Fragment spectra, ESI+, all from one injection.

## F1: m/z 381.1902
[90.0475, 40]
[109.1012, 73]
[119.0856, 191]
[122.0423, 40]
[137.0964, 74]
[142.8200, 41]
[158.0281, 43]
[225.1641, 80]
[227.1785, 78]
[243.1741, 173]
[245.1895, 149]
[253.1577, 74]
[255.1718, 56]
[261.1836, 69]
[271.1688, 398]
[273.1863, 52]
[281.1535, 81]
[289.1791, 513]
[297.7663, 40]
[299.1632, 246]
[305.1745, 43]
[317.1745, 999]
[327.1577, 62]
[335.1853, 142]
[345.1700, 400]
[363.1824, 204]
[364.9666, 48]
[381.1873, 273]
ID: C20H29O7+; most likely C20H28O7 as [M+H]+. No structure assigned. Confidence 0.81. Eluted at 560 s.
Fragment ions: 109.1012: C8H13+; 119.0856: C9H11+; 137.0964: C9H13O+; 225.1641: C17H21+ (loss of C3H8O7); 227.1785: C17H23+ (loss of C3H6O7); 243.1741: C17H23O+ (loss of C3H6O6); 245.1895: C17H25O+ (loss of C3H4O6); 253.1577: C18H21O+ (loss of C2H8O6); 271.1688: C18H23O2+ (loss of C2H6O5); 281.1535: C19H21O2+ (loss of CH8O5); 289.1791: C18H25O3+ (loss of C2H4O4); 299.1632: C19H23O3+ (loss of CH6O4); 305.1745: C18H25O4+ (loss of C2H4O3); 317.1745: C19H25O4+ (loss of CH2O2 + H2O); 327.1577: C20H23O4+ (loss of 3 H2O); 335.1853: C19H27O5+ (loss of CH2O2); 345.1700: C20H25O5+ (loss of 2 H2O); 381.1873: C20H29O7+ precursor

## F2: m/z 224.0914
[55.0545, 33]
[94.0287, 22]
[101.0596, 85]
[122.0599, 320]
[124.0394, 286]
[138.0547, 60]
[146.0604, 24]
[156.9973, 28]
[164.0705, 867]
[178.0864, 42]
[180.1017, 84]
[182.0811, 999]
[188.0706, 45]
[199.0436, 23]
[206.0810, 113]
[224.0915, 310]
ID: C11H14NO4+; most likely C11H13NO4 as [M+H]+. No structure assigned. Class: Phenylpropanoic acids. Confidence 0.95. Eluted at 560 s.
Ranked candidates for C11H13NO4 [M+H]+: 3-(3-acetamido-4-hydroxyphenyl)propanoic acid, CC(=O)Nc1cc(CCC(=O)O)ccc1O: 26%; not listed: 74%
Fragment ions: 101.0596: C5H9O2+ (loss of C6H5NO2); 122.0599: C7H8NO+ (loss of C4H6O3); 124.0394: C6H6NO2+ (loss of C5H8O2); 138.0547: C7H8NO2+ (loss of C4H6O2); 164.0705: C9H10NO2+ (loss of C2H4O2); 178.0864: C10H12NO2+ (loss of CH2O2); 180.1017: C10H14NO2+ (loss of CO2); 182.0811: C9H12NO3+ (loss of C2H2O); 188.0706: C11H10NO2+ (loss of 2 H2O); 206.0810: C11H12NO3+ (loss of H2O); 224.0915: C11H14NO4+ precursor

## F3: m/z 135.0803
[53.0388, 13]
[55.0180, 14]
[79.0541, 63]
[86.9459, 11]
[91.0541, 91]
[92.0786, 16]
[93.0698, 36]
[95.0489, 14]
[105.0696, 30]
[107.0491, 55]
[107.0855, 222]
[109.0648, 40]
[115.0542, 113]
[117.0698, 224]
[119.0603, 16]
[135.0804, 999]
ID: The ion is C9H11O+. Confidence 1.00. Eluted at 560 s.
Fragment ions: 53.0388: C4H5+ (loss of C5H6O); 55.0180: C3H3O+ (loss of C6H8); 79.0541: C6H7+ (loss of C3H4O); 91.0541: C7H7+ (loss of C2H4O); 93.0698: C7H9+ (loss of C2H2O); 95.0489: C6H7O+ (loss of C3H4); 105.0696: C8H9+ (loss of CH2O); 107.0491: C7H7O+ (loss of C2H4); 107.0855: C8H11+ (loss of CO); 109.0648: C7H9O+ (loss of C2H2); 117.0698: C9H9+ (loss of H2O); 135.0804: C9H11O+ precursor

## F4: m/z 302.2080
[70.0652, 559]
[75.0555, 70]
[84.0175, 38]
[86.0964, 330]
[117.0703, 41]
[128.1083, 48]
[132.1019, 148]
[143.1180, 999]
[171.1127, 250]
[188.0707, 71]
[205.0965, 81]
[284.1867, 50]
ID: C14H28N3O4+; most likely C14H27N3O4 as [M+H]+. No structure assigned. Confidence 0.95. Eluted at 561 s.
Ranked candidates for C14H27N3O4 [M+H]+: Gly-Ile-Ile, CCC(C)C(NC(=O)C(NC(=O)CN)C(C)CC)C(=O)O: 17%; Gly-Leu-Ile, CCC(C)C(NC(=O)C(CC(C)C)NC(=O)CN)C(=O)O: 5%; Gly-Ile-Leu, CCC(C)C(NC(=O)CN)C(=O)NC(CC(C)C)C(=O)O: 4%; not listed: 74%
Fragment ions: 70.0652: C4H8N+; 75.0555: C2H7N2O+; 86.0964: C5H12N+; 117.0703: C9H9+ (loss of C5H19N3O4); 132.1019: C6H14NO2+ (loss of C8H14N2O2); 143.1180: C7H15N2O+ (loss of C7H13NO3); 171.1127: C8H15N2O2+ (loss of C6H13NO2)

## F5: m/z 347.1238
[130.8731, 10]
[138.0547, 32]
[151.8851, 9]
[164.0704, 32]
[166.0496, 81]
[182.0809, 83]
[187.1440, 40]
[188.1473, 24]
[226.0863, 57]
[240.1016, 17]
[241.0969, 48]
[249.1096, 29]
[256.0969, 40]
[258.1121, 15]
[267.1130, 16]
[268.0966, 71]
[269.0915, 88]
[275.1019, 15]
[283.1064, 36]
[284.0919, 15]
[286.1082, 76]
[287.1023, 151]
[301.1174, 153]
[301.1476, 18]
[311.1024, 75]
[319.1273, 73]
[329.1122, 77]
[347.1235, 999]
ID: C17H19N2O6+; most likely C17H18N2O6 as [M+H]+. No structure assigned. Confidence 0.79. Eluted at 562 s.
Fragment ions: 138.0547: C7H8NO2+; 164.0704: C9H10NO2+ (loss of C8H9NO4); 166.0496: C8H8NO3+ (loss of C9H11NO3); 182.0809: C9H12NO3+ (loss of C8H7NO3); 226.0863: C14H12NO2+ (loss of C3H7NO4); 240.1016: C15H14NO2+ (loss of C2H5NO4); 241.0969: C14H13N2O2+ (loss of C3H6O4); 256.0969: C15H14NO3+ (loss of C2H5NO3); 258.1121: C15H16NO3+ (loss of C2H3NO3); 267.1130: C16H15N2O2+ (loss of CH4O4); 268.0966: C16H14NO3+ (loss of CH5NO3); 269.0915: C15H13N2O3+ (loss of C2H6O3); 275.1019: C14H15N2O4+ (loss of C3H4O2); 284.0919: C16H14NO4+ (loss of CH5NO2); 286.1082: C16H16NO4+ (loss of CH3NO2); 287.1023: C15H15N2O4+ (loss of C2H4O2); 301.1174: C16H17N2O4+ (loss of CH2O2); 311.1024: C17H15N2O4+ (loss of 2 H2O); 329.1122: C17H17N2O5+ (loss of H2O); 347.1235: C17H19N2O6+ precursor

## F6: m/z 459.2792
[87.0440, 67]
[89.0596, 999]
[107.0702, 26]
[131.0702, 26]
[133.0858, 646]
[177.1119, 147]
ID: The ion is C20H43O11+. Confidence 0.99. Eluted at 563 s.
Fragment ions: 87.0440: C4H7O2+; 89.0596: C4H9O2+; 133.0858: C6H13O3+; 177.1119: C8H17O4+

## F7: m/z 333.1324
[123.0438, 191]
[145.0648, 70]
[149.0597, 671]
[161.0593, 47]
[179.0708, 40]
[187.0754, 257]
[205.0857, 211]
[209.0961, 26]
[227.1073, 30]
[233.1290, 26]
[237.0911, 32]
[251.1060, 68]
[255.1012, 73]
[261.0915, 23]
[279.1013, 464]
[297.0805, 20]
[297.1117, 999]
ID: The ion is C18H21O6+. Confidence 1.00. Eluted at 564 s.
Fragment ions: 123.0438: C7H7O2+; 145.0648: C10H9O+ (loss of C8H12O5); 149.0597: C9H9O2+ (loss of C9H12O4); 161.0593: C10H9O2+ (loss of C8H12O4); 187.0754: C12H11O2+ (loss of C6H10O4); 205.0857: C12H13O3+ (loss of C6H8O3); 251.1060: C17H15O2+ (loss of CH6O4); 255.1012: C16H15O3+ (loss of C2H6O3); 279.1013: C18H15O3+ (loss of 3 H2O); 297.1117: C18H17O4+ (loss of 2 H2O)

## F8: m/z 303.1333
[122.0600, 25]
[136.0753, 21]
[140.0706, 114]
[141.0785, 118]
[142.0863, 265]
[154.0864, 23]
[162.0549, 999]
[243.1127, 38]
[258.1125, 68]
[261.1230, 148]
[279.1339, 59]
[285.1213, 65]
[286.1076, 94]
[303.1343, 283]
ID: C16H19N2O4+; most likely C16H18N2O4 as [M+H]+. No structure assigned. Confidence 0.85. Eluted at 564 s.
Fragment ions: 140.0706: C7H10NO2+ (loss of C9H9NO2); 142.0863: C7H12NO2+ (loss of C9H7NO2); 162.0549: C9H8NO2+ (loss of C7H11NO2); 258.1125: C15H16NO3+ (loss of CH3NO); 261.1230: C14H17N2O3+ (loss of C2H2O); 286.1076: C16H16NO4+ (loss of NH3); 303.1343: C16H19N2O4+ precursor

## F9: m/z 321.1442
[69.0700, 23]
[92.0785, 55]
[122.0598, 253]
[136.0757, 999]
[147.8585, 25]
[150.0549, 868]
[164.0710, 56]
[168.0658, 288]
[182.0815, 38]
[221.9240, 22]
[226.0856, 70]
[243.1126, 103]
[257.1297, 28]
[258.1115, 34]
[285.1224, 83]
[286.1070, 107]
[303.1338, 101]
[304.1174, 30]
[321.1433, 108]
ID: Best ion formula, uncertain: C16H21N2O5+. Confidence 0.56. Eluted at 565 s.
Ranked candidates for C16H20N2O5 [M+H]+: CC1=C(O)C(=CO)C(CO)=CN1Cc1cnc(C)c(O)c1CO: 7%; Cc1ncc(Cc2nc(C)c(O)c(CO)c2CO)c(CO)c1O: 4%; Cc1ncc(CO)c(Cc2nc(C)c(O)c(CO)c2CO)c1O: 4%; CC1=C(O)C(=CO)C(CO)=CN1Cc1c(CO)cnc(C)c1O: 3%; not listed: 82%
Fragment ions: 122.0598: C7H8NO+ (loss of C9H13NO4); 136.0757: C8H10NO+ (loss of C8H11NO4); 150.0549: C8H8NO2+ (loss of C8H13NO3); 164.0710: C9H10NO2+ (loss of C7H11NO3); 168.0658: C8H10NO3+ (loss of C8H11NO2); 226.0856: C14H12NO2+ (loss of C2H9NO3); 243.1126: C14H15N2O2+ (loss of C2H6O3); 285.1224: C16H17N2O3+ (loss of 2 H2O); 286.1070: C16H16NO4+ (loss of H2O + NH3); 303.1338: C16H19N2O4+ (loss of H2O); 321.1433: C16H21N2O5+ precursor

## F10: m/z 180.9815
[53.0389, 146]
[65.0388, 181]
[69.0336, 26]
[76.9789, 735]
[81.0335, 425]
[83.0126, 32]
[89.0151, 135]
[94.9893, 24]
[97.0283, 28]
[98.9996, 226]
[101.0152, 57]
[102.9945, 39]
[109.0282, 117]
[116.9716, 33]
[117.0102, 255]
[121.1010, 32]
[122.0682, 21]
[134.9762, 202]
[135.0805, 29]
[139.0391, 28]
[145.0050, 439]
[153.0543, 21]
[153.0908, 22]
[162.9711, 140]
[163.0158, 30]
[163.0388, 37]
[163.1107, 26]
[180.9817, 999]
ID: Best ion formula, uncertain: C6H7Cl2O2+. Confidence 0.77. Eluted at 567 s.
Fragment ions: 53.0389: C4H5+ (loss of C2H2Cl2O2); 65.0388: C5H5+ (loss of CH2Cl2O2); 76.9789: C2H2ClO+ (loss of C4H5ClO); 81.0335: C5H5O+ (loss of CH2Cl2O); 83.0126: C4H3O2+ (loss of C2H4Cl2); 89.0151: C4H6Cl+ (loss of C2HClO2); 98.9996: C5H4Cl+ (loss of CH3ClO2); 101.0152: C5H6Cl+ (loss of CHClO2); 102.9945: C4H4ClO+ (loss of C2H3ClO); 117.0102: C5H6ClO+ (loss of CHClO); 134.9762: C5H5Cl2+ (loss of CH2O2); 145.0050: C6H6ClO2+ (loss of HCl); 162.9711: C6H5Cl2O+ (loss of H2O); 180.9817: C6H7Cl2O2+ precursor

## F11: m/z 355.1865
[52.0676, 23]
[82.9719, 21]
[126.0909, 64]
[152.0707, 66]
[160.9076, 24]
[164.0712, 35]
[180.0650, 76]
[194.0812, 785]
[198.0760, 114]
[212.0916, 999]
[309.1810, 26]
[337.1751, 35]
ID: Ion C17H27N2O6+; neutral C17H26N2O6, RDBE 6; structure open. Eluted at 568 s.
Fragment ions: 126.0909: C7H12NO+; 152.0707: C8H10NO2+; 180.0650: C9H10NO3+ (loss of C8H17NO3); 194.0812: C10H12NO3+ (loss of C7H15NO3); 198.0760: C9H12NO4+ (loss of C8H15NO2); 212.0916: C10H14NO4+ (loss of C7H13NO2)

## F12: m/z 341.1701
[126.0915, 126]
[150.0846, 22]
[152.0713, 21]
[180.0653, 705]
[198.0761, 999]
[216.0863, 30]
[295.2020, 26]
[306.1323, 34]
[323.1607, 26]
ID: The ion is C16H25N2O6+. Confidence 0.99. Eluted at 569 s.
Fragment ions: 126.0915: C7H12NO+; 180.0653: C9H10NO3+ (loss of C7H15NO3); 198.0761: C9H12NO4+ (loss of C7H13NO2)

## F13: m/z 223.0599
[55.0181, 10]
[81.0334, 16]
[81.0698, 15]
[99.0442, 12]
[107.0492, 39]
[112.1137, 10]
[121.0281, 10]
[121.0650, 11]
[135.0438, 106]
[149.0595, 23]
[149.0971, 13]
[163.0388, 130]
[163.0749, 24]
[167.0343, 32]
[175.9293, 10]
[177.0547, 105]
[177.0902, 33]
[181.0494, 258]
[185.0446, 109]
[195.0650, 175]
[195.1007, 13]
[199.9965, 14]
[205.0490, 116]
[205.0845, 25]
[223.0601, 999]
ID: The ion is C11H11O5+. Confidence 0.99. Eluted at 569 s.
Ranked candidates for C11H12O6 [M+H-H2O]+: O=C(O)CCC(=O)c1ccc(CCC(=O)O)o1 (in silico): 6%; Csypyrone B2, CC(=O)c1c(O)cc(CCCC(=O)O)oc1=O: 4%; not listed: 90%
Fragment ions: 81.0334: C5H5O+ (loss of C6H6O4); 99.0442: C5H7O2+ (loss of C6H4O3); 107.0492: C7H7O+ (loss of C4H4O4); 121.0650: C8H9O+ (loss of C3H2O4); 135.0438: C8H7O2+ (loss of C3H4O3); 149.0595: C9H9O2+ (loss of C2H2O3); 163.0388: C9H7O3+ (loss of C2H4O2); 167.0343: C8H7O4+ (loss of C3H4O); 177.0547: C10H9O3+ (loss of CH2O2); 181.0494: C9H9O4+ (loss of C2H2O); 185.0446: C8H9O5+ (loss of C3H2); 195.0650: C10H11O4+ (loss of CO); 205.0490: C11H9O4+ (loss of H2O); 223.0601: C11H11O5+ precursor

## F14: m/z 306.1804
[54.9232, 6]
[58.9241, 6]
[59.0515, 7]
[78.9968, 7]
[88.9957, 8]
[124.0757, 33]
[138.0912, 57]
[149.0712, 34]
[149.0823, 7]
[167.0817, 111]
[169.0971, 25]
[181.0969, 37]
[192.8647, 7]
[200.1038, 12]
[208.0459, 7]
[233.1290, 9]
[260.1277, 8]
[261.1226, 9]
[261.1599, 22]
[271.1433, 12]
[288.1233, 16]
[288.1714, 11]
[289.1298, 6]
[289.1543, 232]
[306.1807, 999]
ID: Best ion formula, uncertain: C16H24N3O3+. Confidence 0.86. Eluted at 570 s.
Fragment ions: 124.0757: C7H10NO+ (loss of C9H14N2O2); 138.0912: C8H12NO+ (loss of C8H12N2O2); 149.0712: C8H9N2O+ (loss of C8H15NO2); 167.0817: C8H11N2O2+ (loss of C8H13NO); 169.0971: C8H13N2O2+ (loss of C8H11NO); 181.0969: C9H13N2O2+ (loss of C7H11NO); 200.1038: C8H14N3O3+ (loss of C8H10); 261.1599: C15H21N2O2+ (loss of CH3NO); 271.1433: C16H19N2O2+ (loss of H2O + NH3); 288.1714: C16H22N3O2+ (loss of H2O); 289.1543: C16H21N2O3+ (loss of NH3); 306.1807: C16H24N3O3+ precursor

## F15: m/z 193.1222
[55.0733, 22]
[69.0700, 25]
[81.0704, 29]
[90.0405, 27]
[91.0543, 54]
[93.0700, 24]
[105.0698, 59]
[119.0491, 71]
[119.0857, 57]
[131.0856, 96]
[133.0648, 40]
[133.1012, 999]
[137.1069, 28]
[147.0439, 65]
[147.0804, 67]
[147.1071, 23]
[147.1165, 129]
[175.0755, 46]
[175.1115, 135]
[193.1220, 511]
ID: The ion is C12H17O2+. Confidence 1.00. Eluted at 570 s.
Fragment ions: 91.0543: C7H7+ (loss of C5H10O2); 105.0698: C8H9+ (loss of C4H8O2); 119.0491: C8H7O+ (loss of C4H10O); 119.0857: C9H11+ (loss of C3H6O2); 131.0856: C10H11+ (loss of C2H6O2); 133.1012: C10H13+ (loss of C2H4O2); 147.0804: C10H11O+ (loss of C2H6O); 147.1165: C11H15+ (loss of CH2O2); 175.1115: C12H15O+ (loss of H2O); 193.1220: C12H17O2+ precursor

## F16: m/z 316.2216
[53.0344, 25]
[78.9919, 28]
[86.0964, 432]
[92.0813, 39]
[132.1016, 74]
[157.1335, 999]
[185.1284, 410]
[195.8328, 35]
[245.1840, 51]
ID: C15H30N3O4+; most likely C15H29N3O4 as [M+H]+. No structure assigned. Confidence 0.98. Eluted at 570 s.
Ranked candidates for C15H29N3O4 [M+H]+: Ala-Ile-Ile, CCC(C)C(NC(=O)C(NC(=O)C(C)N)C(C)CC)C(=O)O: 8%; Ala-Ile-Leu, CCC(C)C(NC(=O)C(C)N)C(=O)NC(CC(C)C)C(=O)O: 6%; Ala-Leu-Ile, CCC(C)C(NC(=O)C(CC(C)C)NC(=O)C(C)N)C(=O)O: 5%; Ala-Leu-Leu, CC(C)CC(NC(=O)C(CC(C)C)NC(=O)C(C)N)C(=O)O: 3%; not listed: 78%
Fragment ions: 86.0964: C5H12N+; 132.1016: C6H14NO2+ (loss of C9H16N2O2); 157.1335: C8H17N2O+ (loss of C7H13NO3); 185.1284: C9H17N2O2+ (loss of C6H13NO2)

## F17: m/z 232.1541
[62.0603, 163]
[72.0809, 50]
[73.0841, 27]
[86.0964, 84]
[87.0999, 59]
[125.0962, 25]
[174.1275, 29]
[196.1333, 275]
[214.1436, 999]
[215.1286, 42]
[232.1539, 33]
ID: The ion is C11H22NO4+. Confidence 1.00. Eluted at 571 s.
Fragment ions: 62.0603: C2H8NO+ (loss of C9H14O3); 72.0809: C4H10N+ (loss of C7H12O4); 86.0964: C5H12N+ (loss of C6H10O4); 196.1333: C11H18NO2+ (loss of 2 H2O); 214.1436: C11H20NO3+ (loss of H2O); 215.1286: C11H19O4+ (loss of NH3); 232.1539: C11H22NO4+ precursor

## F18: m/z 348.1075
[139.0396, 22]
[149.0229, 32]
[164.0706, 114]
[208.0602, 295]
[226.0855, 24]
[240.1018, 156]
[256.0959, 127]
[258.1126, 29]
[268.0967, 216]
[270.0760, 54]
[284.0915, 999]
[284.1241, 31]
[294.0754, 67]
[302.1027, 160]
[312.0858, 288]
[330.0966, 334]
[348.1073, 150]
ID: C17H18NO7+; most likely C17H17NO7 as [M+H]+. No structure assigned. Confidence 0.96. Eluted at 572 s.
Fragment ions: 164.0706: C9H10NO2+ (loss of C8H8O5); 208.0602: C10H10NO4+ (loss of C7H8O3); 240.1018: C15H14NO2+ (loss of C2H4O5); 256.0959: C15H14NO3+ (loss of C2H4O4); 268.0967: C16H14NO3+ (loss of CH4O4); 270.0760: C15H12NO4+ (loss of C2H6O3); 284.0915: C16H14NO4+ (loss of CH2O2 + H2O); 294.0754: C17H12NO4+ (loss of 3 H2O); 302.1027: C16H16NO5+ (loss of CH2O2); 312.0858: C17H14NO5+ (loss of 2 H2O); 330.0966: C17H16NO6+ (loss of H2O); 348.1073: C17H18NO7+ precursor

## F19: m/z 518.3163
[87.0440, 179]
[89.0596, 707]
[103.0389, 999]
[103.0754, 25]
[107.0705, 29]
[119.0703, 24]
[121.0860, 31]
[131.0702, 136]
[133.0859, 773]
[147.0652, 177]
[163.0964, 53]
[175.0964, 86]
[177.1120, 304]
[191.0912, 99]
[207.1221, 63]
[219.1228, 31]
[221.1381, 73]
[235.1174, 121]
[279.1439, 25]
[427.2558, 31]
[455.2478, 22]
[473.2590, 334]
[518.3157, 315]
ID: C22H48NO12+; most likely C22H44O12 as [M+NH4]+. No structure assigned. Confidence 0.94. Eluted at 572 s.
Ranked candidates for C22H44O12 [M+NH4]+: CCOC(=O)COCCOCCOCCOCCOCCOCCOCCOCCOCCO (in silico): 20%; COC(=O)CCOCCOCCOCCOCCOCCOCCOCCOCCOCCO: 3%; not listed: 77%
Fragment ions: 87.0440: C4H7O2+; 89.0596: C4H9O2+; 103.0389: C4H7O3+; 131.0702: C6H11O3+; 133.0859: C6H13O3+; 147.0652: C6H11O4+; 163.0964: C7H15O4+; 175.0964: C8H15O4+; 177.1120: C8H17O4+; 191.0912: C8H15O5+; 207.1221: C9H19O5+; 221.1381: C10H21O5+; 235.1174: C10H19O6+; 473.2590: C20H41O12+ (loss of C2H7N); 518.3157: C22H48NO12+ precursor

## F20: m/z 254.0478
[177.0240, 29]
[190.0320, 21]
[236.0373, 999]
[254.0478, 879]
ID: Best ion formula, uncertain: C11H12NO4S+. Confidence 0.80. Eluted at 574 s.
Fragment ions: 236.0373: C11H10NO3S+ (loss of H2O); 254.0478: C11H12NO4S+ precursor

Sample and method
Organism or sample type: Homo sapiens
Run details: method: LC-MS/MS positive, data-dependent MS2 setting IE0; extract: lyophilized; material: stool; treatment: vegan diet
Study: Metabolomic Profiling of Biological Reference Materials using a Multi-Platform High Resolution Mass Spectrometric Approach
Tags: Metabolomics, Biofluid
